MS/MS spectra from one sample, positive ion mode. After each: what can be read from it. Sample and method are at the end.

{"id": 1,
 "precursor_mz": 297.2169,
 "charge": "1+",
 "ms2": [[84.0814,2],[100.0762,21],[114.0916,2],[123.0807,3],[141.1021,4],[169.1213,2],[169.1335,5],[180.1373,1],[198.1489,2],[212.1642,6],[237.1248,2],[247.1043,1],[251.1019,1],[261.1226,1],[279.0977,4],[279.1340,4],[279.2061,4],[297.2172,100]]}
Best formula C16H28N2O3 as [M+H]+; not identified further. It comes off at 60 s.
Fragment ions: 84.0814 C5H10N+; 100.0762 C5H10NO+; 114.0916 C6H12NO+; 123.0807 C8H11O+; 141.1021 C7H13N2O+; 169.1335 C9H17N2O+; 198.1489 C11H20NO2+ loss of C5H9NO; 212.1642 C12H22NO2+ loss of C4H7NO; 279.2061 C16H27N2O2+ loss of H2O; 297.2172 C16H29N2O3+ (precursor)

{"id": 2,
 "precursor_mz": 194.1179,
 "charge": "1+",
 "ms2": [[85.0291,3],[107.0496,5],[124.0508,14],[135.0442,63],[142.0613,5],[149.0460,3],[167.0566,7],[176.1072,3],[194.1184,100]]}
Composition C11H16NO2+; not identified further. (p = 1.00). It comes off at 54 s.
Fragment ions: 85.0291 C4H5O2+; 107.0496 C7H7O+ loss of C4H9NO; 135.0442 C8H7O2+ loss of C3H9N; 176.1072 C11H14NO+ loss of H2O; 194.1184 C11H16NO2+ (precursor)

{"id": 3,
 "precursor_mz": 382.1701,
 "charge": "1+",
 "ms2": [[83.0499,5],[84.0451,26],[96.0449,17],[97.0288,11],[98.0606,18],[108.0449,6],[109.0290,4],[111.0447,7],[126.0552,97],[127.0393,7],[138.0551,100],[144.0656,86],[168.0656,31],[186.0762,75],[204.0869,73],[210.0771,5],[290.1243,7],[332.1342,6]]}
C15H28NO10+; most likely C15H27NO10 as [M+H]+. No structure assigned. Class: Organooxygen compounds. (p = 0.99). It comes off at 62 s.
Fragment ions: 83.0499 C5H7O+; 84.0451 C4H6NO+; 96.0449 C5H6NO+; 97.0288 C5H5O2+; 98.0606 C5H8NO+; 108.0449 C6H6NO+; 109.0290 C6H5O2+; 111.0447 C6H7O2+; 126.0552 C6H8NO2+; 127.0393 C6H7O3+; 138.0551 C7H8NO2+; 144.0656 C6H10NO3+; 168.0656 C8H10NO3+; 186.0762 C8H12NO4+; 204.0869 C8H14NO5+; 210.0771 C10H12NO4+; 290.1243 C12H20NO7+ loss of C3H8O3; 332.1342 C14H22NO8+ loss of CH6O2

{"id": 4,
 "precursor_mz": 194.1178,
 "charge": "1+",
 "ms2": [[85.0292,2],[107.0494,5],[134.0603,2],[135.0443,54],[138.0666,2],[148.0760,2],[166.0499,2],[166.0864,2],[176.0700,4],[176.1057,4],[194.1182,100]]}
Composition C11H16NO2+; not identified further. (p = 1.00). It comes off at 60 s.
Fragment ions: 107.0494 C7H7O+ loss of C4H9NO; 135.0443 C8H7O2+ loss of C3H9N; 194.1182 C11H16NO2+ (precursor)

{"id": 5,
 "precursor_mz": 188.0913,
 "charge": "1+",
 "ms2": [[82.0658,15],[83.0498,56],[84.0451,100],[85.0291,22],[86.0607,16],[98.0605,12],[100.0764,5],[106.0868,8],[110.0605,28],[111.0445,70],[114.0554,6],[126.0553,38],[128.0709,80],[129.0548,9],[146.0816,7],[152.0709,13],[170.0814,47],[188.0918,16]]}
Composition C8H14NO4+; not identified further. (p = 0.92). It comes off at 58 s.
Fragment ions: 82.0658 C5H8N+; 83.0498 C5H7O+; 84.0451 C4H6NO+; 85.0291 C4H5O2+; 86.0607 C4H8NO+; 98.0605 C5H8NO+ loss of C3H6O3; 100.0764 C5H10NO+ loss of C3H4O3; 106.0868 C4H12NO2+ loss of C4H2O2; 110.0605 C6H8NO+ loss of C2H6O3; 111.0445 C6H7O2+ loss of C2H7NO2; 114.0554 C5H8NO2+ loss of C3H6O2; 126.0553 C6H8NO2+ loss of C2H6O2; 128.0709 C6H10NO2+ loss of C2H4O2; 129.0548 C6H9O3+ loss of C2H5NO; 146.0816 C6H12NO3+ loss of C2H2O; 152.0709 C8H10NO2+ loss of 2 H2O; 170.0814 C8H12NO3+ loss of H2O; 188.0918 C8H14NO4+ (precursor)

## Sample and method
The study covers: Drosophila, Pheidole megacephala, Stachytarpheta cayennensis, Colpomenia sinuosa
Instrument: Q Exactive
Preparation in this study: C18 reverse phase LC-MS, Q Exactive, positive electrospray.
Sample metadata: extract: methanol (100%); material: seawater dissolved organic matter; method: C18 reverse phase, positive mode, Q Exactive; latitude and longitude as deposited: 21.64 N, 158.06 W
Title: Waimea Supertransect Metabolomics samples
